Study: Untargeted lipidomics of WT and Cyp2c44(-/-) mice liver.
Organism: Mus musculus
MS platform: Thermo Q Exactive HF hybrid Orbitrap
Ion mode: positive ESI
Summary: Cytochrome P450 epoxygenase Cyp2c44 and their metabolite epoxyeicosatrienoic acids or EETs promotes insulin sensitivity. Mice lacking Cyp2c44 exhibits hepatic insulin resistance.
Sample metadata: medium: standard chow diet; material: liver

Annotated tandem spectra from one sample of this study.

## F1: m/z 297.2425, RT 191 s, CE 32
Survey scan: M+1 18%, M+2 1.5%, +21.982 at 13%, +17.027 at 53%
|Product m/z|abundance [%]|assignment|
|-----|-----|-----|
|69.0698|26|C5H9+|
|73.0648|9|C4H9O+|
|81.0698|13|C6H9+|
|83.0854|11|C6H11+|
|95.0853|25|C7H11+|
|101.0596|14|C5H9O2+|
|107.0854|14|C8H11+|
|109.1009|51|C8H13+|
|121.1009|18||
|123.0800|13||
|123.1165|19||
|135.1165|11|C10H15+|
|137.0958|21|C9H13O+|
|149.1322|21|C11H17+|
|191.1425|20||
|233.1537|18||
|233.2258|19|C17H29+ (CH2O2 + H2O lost)|
|243.2104|9|C18H27+ (3 H2O lost)|
|261.2204|15|C18H29O+ (2 H2O lost)|
|265.1795|40||
|279.2312|100|C18H31O2+ (H2O lost)|
|297.2418|38|precursor|
Call: Composition C18H33O3+; not identified further.

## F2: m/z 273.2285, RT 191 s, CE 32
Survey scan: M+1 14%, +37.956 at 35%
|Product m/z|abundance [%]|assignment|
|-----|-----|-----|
|84.0807|53|C5H10N+|
|88.0392|8|C3H6NO2+|
|95.0852|4|C7H11+|
|97.0647|7|C6H9O+|
|98.0963|10|C6H12N+|
|101.0596|4|C5H9O2+|
|102.0549|4||
|110.0963|6|C7H12N+|
|111.0439|3||
|112.1119|12|C7H14N+|
|116.0704|37|C5H10NO2+|
|123.0803|5||
|127.1225|8|C7H15N2+|
|129.1383|10|C7H17N2+|
|130.0860|8|C6H12NO2+|
|141.1383|9|C8H17N2+|
|185.1280|100|C9H17N2O2+ (C4H12N2 lost)|
|187.1437|14|C9H19N2O2+ (C4H10N2 lost)|
|199.1435|9|C10H19N2O2+ (C3H10N2 lost)|
|230.1854|3||
|255.2499|3||
|273.2279|61|precursor|
Call: Likely formula C13H28N4O2 ([M+H]+, ion C13H29N4O2+).

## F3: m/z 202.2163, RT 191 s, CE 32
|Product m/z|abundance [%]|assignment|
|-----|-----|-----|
|57.0700|2||
|86.0962|3||
|100.1119|8|C6H14N+|
|112.1119|4||
|129.1383|5||
|142.1588|83|C9H20N+ (C3H8O lost)|
|146.1539|3||
|167.1062|4||
|184.2054|5|C12H26N+ (H2O lost)|
|202.2159|100|precursor|
Call: Likely formula C12H27NO ([M+H]+, ion C12H28NO+). Likely class: Organonitrogen compounds.
Structure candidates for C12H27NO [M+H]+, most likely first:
  4-(dibutylamino)butan-2-ol, CCCCN(CCCC)CCC(C)O (in silico) (16%)
  not listed (84%)

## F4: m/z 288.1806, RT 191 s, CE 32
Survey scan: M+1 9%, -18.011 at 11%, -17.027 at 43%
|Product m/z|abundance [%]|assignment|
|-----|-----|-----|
|69.0698|32|C5H9+|
|83.0854|35|C6H11+|
|93.0697|39|C7H9+|
|95.0854|44|C7H11+|
|97.0647|99|C6H9O+|
|99.0439|100|C5H7O2+|
|101.0596|51|C5H9O2+|
|107.0856|32|C8H11+|
|109.1009|50|C8H13+|
|111.0803|82|C7H11O+|
|113.0595|93|C6H9O2+|
|115.0755|31|C6H11O2+|
|121.1010|31||
|123.0801|83||
|123.1166|32||
|137.0956|31|C9H13O+|
|179.1061|30|C11H15O2+|
|211.1333|34|C12H19O3+ (C2H7NO2 lost)|
|253.1433|55|C14H21O4+ (H2O + NH3 lost)|
|253.1793|36||
|271.1536|49|C14H23O5+ (NH3 lost)|
|271.1897|33||
Call: Ion formula probably C14H26NO5+.

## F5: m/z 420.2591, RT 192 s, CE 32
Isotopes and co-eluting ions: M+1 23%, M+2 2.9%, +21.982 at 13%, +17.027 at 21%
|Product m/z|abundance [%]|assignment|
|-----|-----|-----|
|55.0544|21|C4H7+|
|57.0337|21|C3H5O+|
|59.0492|26|C3H7O+|
|67.0543|22|C5H7+|
|69.0698|33|C5H9+|
|71.0491|21|C4H7O+|
|73.0649|20|C4H9O+|
|81.0701|16|C6H9+|
|95.0854|41|C7H11+|
|97.0647|100|C6H9O+|
|99.0439|92|C5H7O2+|
|99.0805|17|C6H11O+|
|101.0596|55|C5H9O2+|
|107.0854|25|C8H11+|
|109.0649|17|C7H9O+|
|109.1013|22|C8H13+|
|111.0802|34|C7H11O+|
|113.0593|60|C6H9O2+|
|115.0752|32|C6H11O2+|
|121.1011|22||
|123.0801|51||
|157.0858|31|C8H13O3+|
Call: Likely formula C20H34O8 ([M+NH4]+, ion C20H38NO8+).

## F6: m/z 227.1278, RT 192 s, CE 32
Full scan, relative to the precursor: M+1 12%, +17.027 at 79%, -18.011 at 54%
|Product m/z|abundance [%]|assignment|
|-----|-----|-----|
|69.0698|27|C5H9+|
|81.0697|23|C6H9+|
|95.0853|38|C7H11+|
|107.0854|29|C8H11+|
|109.0646|46|C7H9O+|
|109.1008|34|C8H13+|
|113.0593|20|C6H9O2+|
|121.1009|71||
|123.0801|100||
|123.1164|21||
|135.1163|17|C10H15+ (C2H4O4 lost)|
|139.1114|20|C9H15O+ (C3H4O3 lost)|
|149.0958|40|C10H13O+ (C2H6O3 lost)|
|149.1323|18|C11H17+ (CH2O4 lost)|
|151.1476|26||
|163.1114|28|C11H15O+ (CH2O2 + H2O lost)|
|167.1063|33|C10H15O2+ (C2H4O2 lost)|
|169.0854|66|C9H13O3+ (C3H6O lost)|
|191.1065|29|C12H15O2+ (2 H2O lost)|
|191.1792|30||
|209.1160|20|C12H17O3+ (H2O lost)|
|227.1239|26||
Call: Composition C12H19O4+; not identified further.

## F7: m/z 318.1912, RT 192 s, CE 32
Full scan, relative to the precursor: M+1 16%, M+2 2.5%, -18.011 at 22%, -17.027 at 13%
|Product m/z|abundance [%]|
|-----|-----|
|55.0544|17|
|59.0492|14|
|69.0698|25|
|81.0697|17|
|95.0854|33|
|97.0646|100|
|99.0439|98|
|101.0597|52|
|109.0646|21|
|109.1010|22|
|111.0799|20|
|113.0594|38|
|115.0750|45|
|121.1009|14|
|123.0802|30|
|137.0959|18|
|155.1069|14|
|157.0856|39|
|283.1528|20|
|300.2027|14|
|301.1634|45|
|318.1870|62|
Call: Not annotated.

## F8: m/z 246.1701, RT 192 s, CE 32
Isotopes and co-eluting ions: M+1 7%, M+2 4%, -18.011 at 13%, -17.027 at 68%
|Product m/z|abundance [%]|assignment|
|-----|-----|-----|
|81.0696|16|C6H9+|
|101.0594|25|C5H9O2+|
|107.0853|14|C8H11+|
|109.0646|65|C7H9O+|
|109.1010|86|C8H13+|
|123.0801|21||
|123.1164|34||
|127.1114|56|C8H15O+|
|135.0798|17|C9H11O+|
|137.0955|13|C9H13O+|
|147.1166|21|C11H15+ (CH9NO4 lost)|
|151.1118|20|C10H15O+ (C2H9NO3 lost)|
|155.1059|15|C9H15O2+ (C3H9NO2 lost)|
|169.0855|87|C9H13O3+ (C3H11NO lost)|
|173.1165|17|C9H17O3+ (C3H7NO lost)|
|179.1060|39|C11H15O2+ (CH9NO2 lost)|
|183.1376|16|C11H19O2+ (CH5NO2 lost)|
|193.1216|50|C12H17O2+ (2 H2O + NH3 lost)|
|197.1167|100|C11H17O3+ (CH7NO lost)|
|211.1323|95|C12H19O3+ (H2O + NH3 lost)|
|229.1070|26||
|229.1429|32|C12H21O4+ (NH3 lost)|
Call: Composition C12H24NO4+; not identified further.

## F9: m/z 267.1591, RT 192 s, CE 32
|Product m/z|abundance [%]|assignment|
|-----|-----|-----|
|67.0541|23|C5H7+|
|69.0698|33|C5H9+|
|81.0698|35|C6H9+|
|83.0854|33|C6H11+|
|85.0646|34|C5H9O+|
|95.0854|54|C7H11+|
|97.0648|21|C6H9O+|
|107.0855|41|C8H11+|
|109.0646|49|C7H9O+|
|109.1010|100|C8H13+|
|113.0594|19|C6H9O2+|
|119.0852|31|C9H11+|
|121.1009|62||
|123.0802|85||
|123.1166|45||
|135.1164|36|C10H15+|
|161.1321|23|C12H17+|
|169.0857|72|C9H13O3+ (C6H10O lost)|
|191.1791|32||
|209.1167|22|C12H17O3+ (C3H6O lost)|
|231.2105|27||
|267.1591|62|precursor|
Call: Composition C15H23O4+; not identified further.

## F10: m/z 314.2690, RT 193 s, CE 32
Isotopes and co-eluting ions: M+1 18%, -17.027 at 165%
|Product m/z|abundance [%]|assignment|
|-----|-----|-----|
|69.0697|19|C5H9+|
|81.0698|14|C6H9+|
|83.0854|15|C6H11+|
|95.0856|25|C7H11+|
|107.0854|15|C8H11+|
|109.0646|13|C7H9O+|
|109.1010|38|C8H13+|
|111.0440|12|C6H7O2+|
|113.0597|11|C6H9O2+|
|121.1009|17||
|123.0804|16||
|123.1165|17||
|137.0959|15|C9H13O+|
|149.1320|11|C11H17+|
|212.8655|10||
|261.2195|12|C18H29O+ (2 H2O + NH3 lost)|
|279.1590|10||
|279.2310|76|C18H31O2+ (H2O + NH3 lost)|
|296.2286|13||
|297.1334|16||
|297.1695|16||
|297.2419|100|C18H33O3+ (NH3 lost)|
Call: Likely formula C18H32O3 ([M+NH4]+, ion C18H36NO3+).

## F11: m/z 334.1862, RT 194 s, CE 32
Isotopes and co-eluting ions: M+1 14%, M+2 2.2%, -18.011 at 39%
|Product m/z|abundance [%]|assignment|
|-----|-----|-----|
|55.0543|19|C4H7+|
|57.0337|18|C3H5O+|
|59.0492|18|C3H7O+|
|69.0697|31|C5H9+|
|73.0646|14|C4H9O+|
|79.0542|15|C6H7+|
|81.0697|18|C6H9+|
|95.0854|24|C7H11+|
|97.0646|100|C6H9O+|
|99.0438|33|C5H7O2+|
|101.0595|63|C5H9O2+|
|109.0644|33|C7H9O+|
|111.0439|16|C6H7O2+|
|111.0803|24|C7H11O+|
|113.0594|57|C6H9O2+|
|115.0751|35|C6H11O2+|
|123.0801|32||
|131.0698|24|C6H11O3+|
|149.0595|20|C9H9O2+|
|169.0854|24|C9H13O3+|
|171.1014|15|C9H15O3+|
|334.1872|65|precursor|
Call: Composition C15H28NO7+; not identified further.

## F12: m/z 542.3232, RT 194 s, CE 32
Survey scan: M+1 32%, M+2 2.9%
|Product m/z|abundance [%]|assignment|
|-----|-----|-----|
|60.0808|4|C3H10N+|
|86.0963|18|C5H12N+|
|104.1069|2||
|124.9995|11|C2H6O4P+|
|184.0728|100|C5H15NO4P+|
|524.3140|2||
|542.3231|25|precursor|
Call: Level 3: LPC 20:5 | C28H48NO7P | [M+H]+.

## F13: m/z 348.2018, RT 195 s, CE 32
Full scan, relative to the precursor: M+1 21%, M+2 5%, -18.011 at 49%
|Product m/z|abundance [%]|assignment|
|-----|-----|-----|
|55.0543|24|C4H7+|
|57.0336|15|C3H5O+|
|59.0492|16|C3H7O+|
|69.0696|26|C5H9+|
|81.0697|19|C6H9+|
|93.0695|15|C7H9+|
|95.0853|38|C7H11+|
|97.0646|78|C6H9O+|
|99.0438|57|C5H7O2+|
|99.0803|15|C6H11O+|
|101.0596|44|C5H9O2+|
|107.0851|15|C8H11+|
|109.0645|50|C7H9O+|
|111.0802|25|C7H11O+|
|113.0595|52|C6H9O2+|
|115.0748|29|C6H11O2+|
|123.0802|51||
|137.0956|16|C9H13O+|
|157.0858|20|C8H13O3+|
|169.0853|100|C9H13O3+|
|313.1631|26|C16H25O6+ (H2O + NH3 lost)|
|331.1717|29||
Call: Likely formula C16H26O7 ([M+NH4]+, ion C16H30NO7+).

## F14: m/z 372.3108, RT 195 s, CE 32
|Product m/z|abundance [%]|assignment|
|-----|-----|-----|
|69.0697|30|C5H9+|
|81.0698|25|C6H9+|
|83.0855|31|C6H11+|
|95.0854|51|C7H11+|
|97.0644|27|C6H9O+|
|99.0438|21|C5H7O2+|
|99.0803|23|C6H11O+|
|107.0856|23|C8H11+|
|109.1010|74|C8H13+|
|111.0803|18|C7H11O+|
|113.0594|27|C6H9O2+|
|121.1008|34||
|123.0801|59||
|123.1167|41||
|125.0958|28|C8H13O+|
|149.1324|21|C11H17+|
|151.1481|19|C11H19+|
|295.1539|22||
|319.2635|24|C21H35O2+ (2 H2O + NH3 lost)|
|337.2738|100|C21H37O3+ (H2O + NH3 lost)|
|355.2104|20||
|355.2875|29||
Call: Likely formula C21H38O4 ([M+NH4]+, ion C21H42NO4+).

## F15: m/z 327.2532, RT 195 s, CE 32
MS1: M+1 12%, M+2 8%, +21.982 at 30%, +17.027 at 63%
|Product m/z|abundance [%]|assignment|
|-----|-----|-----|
|57.0699|20|C4H9+|
|69.0698|100|C5H9+|
|81.0698|31|C6H9+|
|83.0854|41|C6H11+|
|95.0854|51|C7H11+|
|97.0646|32|C6H9O+|
|97.1010|55|C7H13+|
|99.0803|21||
|109.1010|65|C8H13+|
|111.0804|25||
|111.1165|27|C8H15+|
|113.0595|25||
|121.1010|35||
|123.0801|36||
|123.1165|25||
|137.0955|31|C9H13O+|
|155.1064|52||
|263.2371|55|C18H31O+ (CH2O2 + H2O lost)|
|281.2470|39|C18H33O2+ (CH2O2 lost)|
|291.2317|37|C19H31O2+ (2 H2O lost)|
|309.2415|32|C19H33O3+ (H2O lost)|
|327.2557|80|precursor|
Call: Level 3: C19H34O4 | [M+H]+ | Nephromopsic acid or isomer | CCCCCCCCCCCCCC1OC(=O)C(C)C1C(=O)O Chain isomers are possible. (Lactones)

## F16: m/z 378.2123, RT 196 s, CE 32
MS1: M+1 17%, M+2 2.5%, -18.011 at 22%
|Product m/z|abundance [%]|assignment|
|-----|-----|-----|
|55.0544|12|C4H7+|
|57.0335|24|C3H5O+|
|59.0491|13|C3H7O+|
|67.0541|9|C5H7+|
|69.0335|8|C4H5O+|
|69.0697|10|C5H9+|
|71.0489|20|C4H7O+|
|73.0647|12|C4H9O+|
|83.0490|9|C5H7O+|
|85.0646|16|C5H9O+|
|95.0490|8|C6H7O+|
|95.0853|15|C7H11+|
|97.0647|43|C6H9O+|
|99.0439|41|C5H7O2+|
|101.0595|16|C5H9O2+|
|109.0645|8|C7H9O+|
|111.0802|15|C7H11O+|
|113.0594|20|C6H9O2+|
|115.0753|18|C6H11O2+|
|123.0803|16||
|141.0905|10|C8H13O2+|
|378.2114|100|precursor|
Call: Composition C17H32NO8+; not identified further.
Structure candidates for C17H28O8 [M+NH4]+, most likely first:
  C(OCC(COCC1CO1)(COCC1CO1)COCC1CO1)C1CO1 (12%)
  not listed (88%)

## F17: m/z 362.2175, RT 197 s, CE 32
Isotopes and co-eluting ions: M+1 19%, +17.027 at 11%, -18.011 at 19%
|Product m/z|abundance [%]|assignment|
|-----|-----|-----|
|55.0544|19|C4H7+|
|57.0336|16|C3H5O+|
|59.0491|14|C3H7O+|
|67.0541|18|C5H7+|
|69.0698|26|C5H9+|
|71.0489|26|C4H7O+|
|73.0647|17|C4H9O+|
|81.0698|14|C6H9+|
|85.0648|15|C5H9O+|
|93.0699|14|C7H9+|
|95.0855|21|C7H11+|
|97.0647|74|C6H9O+|
|99.0439|100|C5H7O2+|
|101.0595|37|C5H9O2+|
|109.1010|16|C8H13+|
|111.0803|30|C7H11O+|
|113.0595|37|C6H9O2+|
|115.0751|26|C6H11O2+|
|123.0801|31||
|157.0856|28|C8H13O3+|
|345.1908|17|C17H29O7+ (NH3 lost)|
|362.2180|58|precursor|
Call: Ion formula probably C17H32NO7+.
Structure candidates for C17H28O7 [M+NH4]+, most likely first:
  Monic acid A, CC(=CC(=O)O)CC1OCC(CC2OC2C(C)C(C)O)C(O)C1O (10%)
  not listed (90%)

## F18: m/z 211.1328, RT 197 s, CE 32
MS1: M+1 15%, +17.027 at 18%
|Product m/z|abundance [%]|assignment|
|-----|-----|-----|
|69.0698|15|C5H9+|
|81.0698|16|C6H9+|
|95.0853|20|C7H11+|
|107.0854|29|C8H11+|
|109.0646|18|C7H9O+|
|109.1011|28|C8H13+|
|111.0804|17|C7H11O+|
|119.0852|20|C9H11+ (C3H8O3 lost)|
|123.0801|28||
|123.1165|45||
|133.1009|17|C10H13+ (C2H6O3 lost)|
|135.0800|16|C9H11O+ (C3H8O2 lost)|
|137.0957|15|C9H13O+ (C3H6O2 lost)|
|147.1165|33|C11H15+ (CH2O2 + H2O lost)|
|151.0748|13|C9H11O2+ (C3H8O lost)|
|151.1115|100|C10H15O+ (C2H4O2 lost)|
|153.0908|25|C9H13O2+ (C3H6O lost)|
|165.1268|13|C11H17O+ (CH2O2 lost)|
|175.1110|22|C12H15O+ (2 H2O lost)|
|179.1064|15|C11H15O2+ (CH4O lost)|
|193.1214|46|C12H17O2+ (H2O lost)|
|211.1301|24|precursor|
Call: Composition C12H19O3+; not identified further.

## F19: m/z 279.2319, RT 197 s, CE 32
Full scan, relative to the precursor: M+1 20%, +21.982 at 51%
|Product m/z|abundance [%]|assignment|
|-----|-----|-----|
|67.0542|42|C5H7+|
|69.0698|15|C5H9+|
|81.0698|61|C6H9+|
|83.0854|11|C6H11+|
|93.0697|11|C7H9+|
|95.0853|60|C7H11+|
|97.0648|9|C6H9O+|
|107.0854|15|C8H11+|
|109.1010|34|C8H13+|
|111.0804|9|C7H11O+|
|121.1009|20||
|123.0802|25||
|123.1165|19||
|135.1160|11|C10H15+|
|137.0956|18|C9H13O+|
|137.1319|11|C10H17+|
|149.0228|11||
|149.1321|10|C11H17+|
|163.1114|8|C11H15O+|
|173.1324|9||
|261.2201|14|C18H29O+ (H2O lost)|
|279.2308|100|precursor|
Call: Composition C18H31O2+; not identified further. Likely class: Fatty Acyls.

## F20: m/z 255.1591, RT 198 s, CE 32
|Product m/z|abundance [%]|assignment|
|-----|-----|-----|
|69.0698|40|C5H9+|
|81.0700|30|C6H9+|
|95.0854|75|C7H11+|
|97.0647|91|C6H9O+|
|99.0439|65|C5H7O2+|
|101.0594|32|C5H9O2+|
|107.0852|37|C8H11+|
|109.1010|75|C8H13+|
|111.0438|64|C6H7O2+|
|121.1010|63||
|123.0801|100||
|135.1166|28|C10H15+|
|137.0958|62|C9H13O+|
|139.0750|33|C8H11O2+|
|159.1166|30|C12H15+ (C2H8O4 lost)|
|167.1063|41|C10H15O2+ (C4H8O2 lost)|
|179.1064|40|C11H15O2+ (C3H8O2 lost)|
|191.1058|30|C12H15O2+ (C2H8O2 lost)|
|191.1789|35||
|219.1021|27||
|237.1121|28||
|237.1847|83||
Call: Composition C14H23O4+; not identified further.

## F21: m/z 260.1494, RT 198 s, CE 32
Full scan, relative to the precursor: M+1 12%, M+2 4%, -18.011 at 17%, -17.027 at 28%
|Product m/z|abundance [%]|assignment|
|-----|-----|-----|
|95.0852|59|C7H11+|
|97.0646|100|C6H9O+|
|99.0437|35|C5H7O2+|
|109.0647|62|C7H9O+|
|109.1010|70|C8H13+|
|111.0440|30|C6H7O2+|
|113.0591|28|C6H9O2+|
|115.0750|40|C6H11O2+|
|123.0804|66||
|137.0957|78|C9H13O+|
|155.1065|50|C9H15O2+|
|165.0907|59|C10H13O2+ (C2H9NO3 lost)|
|167.0697|46|C9H11O3+ (C3H11NO2 lost)|
|169.0856|88|C9H13O3+ (C3H9NO2 lost)|
|179.1067|49|C11H15O2+ (CH7NO3 lost)|
|183.1010|68|C10H15O3+ (C2H7NO2 lost)|
|185.0804|79|C9H13O4+ (C3H9NO lost)|
|197.1166|39|C11H17O3+ (CH5NO2 lost)|
|207.1020|36|C12H15O3+ (2 H2O + NH3 lost)|
|225.1119|95|C12H17O4+ (H2O + NH3 lost)|
|243.1225|74|C12H19O5+ (NH3 lost)|
|260.1454|28||
Call: Composition C12H22NO5+; not identified further.

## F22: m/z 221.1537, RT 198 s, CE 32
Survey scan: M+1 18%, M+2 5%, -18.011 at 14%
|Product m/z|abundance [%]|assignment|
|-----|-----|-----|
|57.0700|9|C4H9+|
|95.0854|8|C7H11+|
|105.0698|6|C8H9+|
|109.0645|7|C7H9O+|
|119.0852|10|C9H11+|
|121.1010|12||
|123.0801|31||
|133.1008|16|C10H13+ (C4H8O2 lost)|
|137.0592|12|C8H9O2+ (C6H12 lost)|
|145.1012|6|C11H13+ (C3H8O2 lost)|
|151.0750|7|C9H11O2+ (C5H10 lost)|
|161.0956|29|C11H13O+ (C3H8O lost)|
|161.1320|24|C12H17+ (C2H4O2 lost)|
|163.1117|15|C11H15O+ (C3H6O lost)|
|165.0541|30||
|175.1114|12|C12H15O+ (C2H6O lost)|
|179.1062|22|C11H15O2+ (C3H6 lost)|
|193.1221|8|C12H17O2+ (C2H4 lost)|
|203.1065|12||
|203.1427|9|C14H19O+ (H2O lost)|
|203.1794|6||
|221.1536|100|precursor|
Call: Composition C14H21O2+; not identified further.

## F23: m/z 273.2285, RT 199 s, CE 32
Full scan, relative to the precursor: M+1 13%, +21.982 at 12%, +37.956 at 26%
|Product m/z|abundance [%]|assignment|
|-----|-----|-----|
|84.0806|52|C5H10N+|
|88.0392|7|C3H6NO2+|
|95.0854|4||
|97.0645|6|C6H9O+|
|98.0964|10|C6H12N+|
|101.0596|4||
|102.0550|4||
|110.0962|7|C7H12N+|
|111.0437|3||
|112.1119|10|C7H14N+|
|116.0704|36|C5H10NO2+|
|123.0802|4||
|127.1225|9|C7H15N2+|
|129.1385|8|C7H17N2+|
|130.0859|8|C6H12NO2+|
|141.1381|8|C8H17N2+|
|185.1280|100|C9H17N2O2+ (C4H12N2 lost)|
|187.1438|10|C9H19N2O2+ (C4H10N2 lost)|
|199.1438|10|C10H19N2O2+ (C3H10N2 lost)|
|230.1868|3||
|256.1263|3||
|273.2280|64|precursor|
Call: Likely formula C13H28N4O2 ([M+H]+, ion C13H29N4O2+).

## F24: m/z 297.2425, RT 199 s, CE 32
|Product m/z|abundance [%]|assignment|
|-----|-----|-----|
|69.0698|19|C5H9+|
|73.0647|13|C4H9O+|
|81.0698|15|C6H9+|
|83.0854|9|C6H11+|
|95.0854|23|C7H11+|
|97.0647|10|C6H9O+|
|101.0596|24|C5H9O2+|
|107.0853|13|C8H11+|
|109.1010|27|C8H13+|
|121.1009|19||
|123.0801|13||
|123.1166|16||
|135.1164|11|C10H15+|
|137.0958|17|C9H13O+|
|149.1325|11|C11H17+|
|191.1423|17||
|233.1531|14||
|233.2264|10|C17H29+ (CH2O2 + H2O lost)|
|261.2206|19|C18H29O+ (2 H2O lost)|
|265.1795|66||
|279.2314|100|C18H31O2+ (H2O lost)|
|297.2428|26|precursor|
Call: Composition C18H33O3+; not identified further.
Structure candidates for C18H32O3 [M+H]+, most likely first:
  oxacyclononadecane-2,16-dione, O=C1CCCCCCCCCCCCCC(=O)OCCC1 (6%)
  16-(oxiren-2-yl)hexadecanoic acid, O=C(O)CCCCCCCCCCCCCCCC1=CO1 (3%)
  oxacyclononadecane-2,5-dione, O=C1CCCCCCCCCCCCCCOC(=O)CC1 (3%)
  not listed (88%)

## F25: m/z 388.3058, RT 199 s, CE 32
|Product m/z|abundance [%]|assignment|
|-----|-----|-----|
|55.0544|33|C4H7+|
|69.0697|100|C5H9+|
|81.0697|49|C6H9+|
|83.0853|77|C6H11+|
|93.0697|34|C7H9+|
|95.0855|92|C7H11+|
|97.0646|92|C6H9O+|
|99.0437|56|C5H7O2+|
|101.0595|40|C5H9O2+|
|107.0853|58|C8H11+|
|109.0647|48|C7H9O+|
|109.1011|96|C8H13+|
|111.0801|47|C7H11O+|
|113.0596|68|C6H9O2+|
|121.1009|62||
|123.0800|84||
|123.1162|51||
|125.0958|41|C8H13O+|
|137.0960|42|C9H13O+|
|155.1066|32|C9H15O2+|
|169.0856|54|C9H13O3+|
|371.2062|32||
Call: Likely formula C21H38O5 ([M+NH4]+, ion C21H42NO5+).
